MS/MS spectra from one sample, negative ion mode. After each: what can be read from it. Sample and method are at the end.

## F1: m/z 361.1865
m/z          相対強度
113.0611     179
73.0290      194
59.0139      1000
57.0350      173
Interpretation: Ion formula C17H29O8-; adduct and structure open. RT 1110 s. CE 30.
Fragment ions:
57.0350 = C3H5O-
59.0139 = C2H3O2-
73.0290 = C3H5O2-
113.0611 = C6H9O2-

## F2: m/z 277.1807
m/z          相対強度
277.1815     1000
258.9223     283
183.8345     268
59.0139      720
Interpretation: Ion formula C17H25O3-; adduct and structure open. Possibly formed in the source. RT 1111 s. CE 30.
Fragment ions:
59.0139 = C2H3O2-
277.1815 = C17H25O3- (precursor)

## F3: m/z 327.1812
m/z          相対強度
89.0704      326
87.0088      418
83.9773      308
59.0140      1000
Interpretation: Ion formula C17H27O6-; adduct and structure open. RT 1111 s. CE 30.
Fragment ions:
59.0140 = C2H3O2-
87.0088 = C3H3O3-

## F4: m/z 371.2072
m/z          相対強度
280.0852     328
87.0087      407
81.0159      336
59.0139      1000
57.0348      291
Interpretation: Ion formula C19H31O7-; adduct and structure open. RT 1111 s. CE 30.
Fragment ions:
57.0348 = C3H5O-
59.0139 = C2H3O2-
87.0087 = C3H3O3-

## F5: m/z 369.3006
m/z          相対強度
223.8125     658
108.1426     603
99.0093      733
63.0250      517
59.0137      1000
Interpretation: Ion formula C22H41O4-; adduct and structure open. RT 1111 s. CE 30.
Fragment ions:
59.0137 = C2H3O2-
63.0250 = C5H3-
99.0093 = C4H3O3-

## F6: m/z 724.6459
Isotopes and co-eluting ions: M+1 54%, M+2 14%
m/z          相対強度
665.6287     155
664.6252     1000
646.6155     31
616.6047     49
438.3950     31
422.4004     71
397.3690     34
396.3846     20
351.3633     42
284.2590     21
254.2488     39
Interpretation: C44H86NO6-; most likely C42H83NO4 as [M+CH3COO]-. No structure assigned. Class: Sphingolipids. RT 1112 s. CE 30.
Fragment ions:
351.3633 = C24H47O-
422.4004 = C27H52NO2-
616.6047 = C41H78NO2-
664.6252 = C42H82NO4- (C2H4O2 lost)

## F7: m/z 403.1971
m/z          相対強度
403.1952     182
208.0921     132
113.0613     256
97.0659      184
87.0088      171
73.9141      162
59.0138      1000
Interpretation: Ion formula C19H31O9-; adduct and structure open. RT 1112 s. CE 30.
Fragment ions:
59.0138 = C2H3O2-
87.0088 = C3H3O3-
97.0659 = C6H9O-
113.0613 = C6H9O2-
403.1952 = C19H31O9- (precursor)

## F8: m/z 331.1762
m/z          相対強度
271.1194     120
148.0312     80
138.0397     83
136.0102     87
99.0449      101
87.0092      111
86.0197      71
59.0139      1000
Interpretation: Ion formula C16H27O7-; adduct and structure open. RT 1112 s. CE 30.
Fragment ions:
59.0139 = C2H3O2-
87.0092 = C3H3O3-
99.0449 = C5H7O2-
271.1194 = C13H19O6- (C3H8O lost)

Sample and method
Organism: Caenorhabditis elegans
Acquired on: Thermo Orbitrap ID-X Tribrid
Preparation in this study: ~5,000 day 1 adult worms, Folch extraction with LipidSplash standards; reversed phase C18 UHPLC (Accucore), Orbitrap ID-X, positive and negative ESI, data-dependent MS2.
Method: negative mode lipidomics, C18
Material: whole worms (day 1 adults)
Medium: NGM plates with OP50, 51 mM NaCl
Genotype: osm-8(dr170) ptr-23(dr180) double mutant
Time: day 1 adult
Study: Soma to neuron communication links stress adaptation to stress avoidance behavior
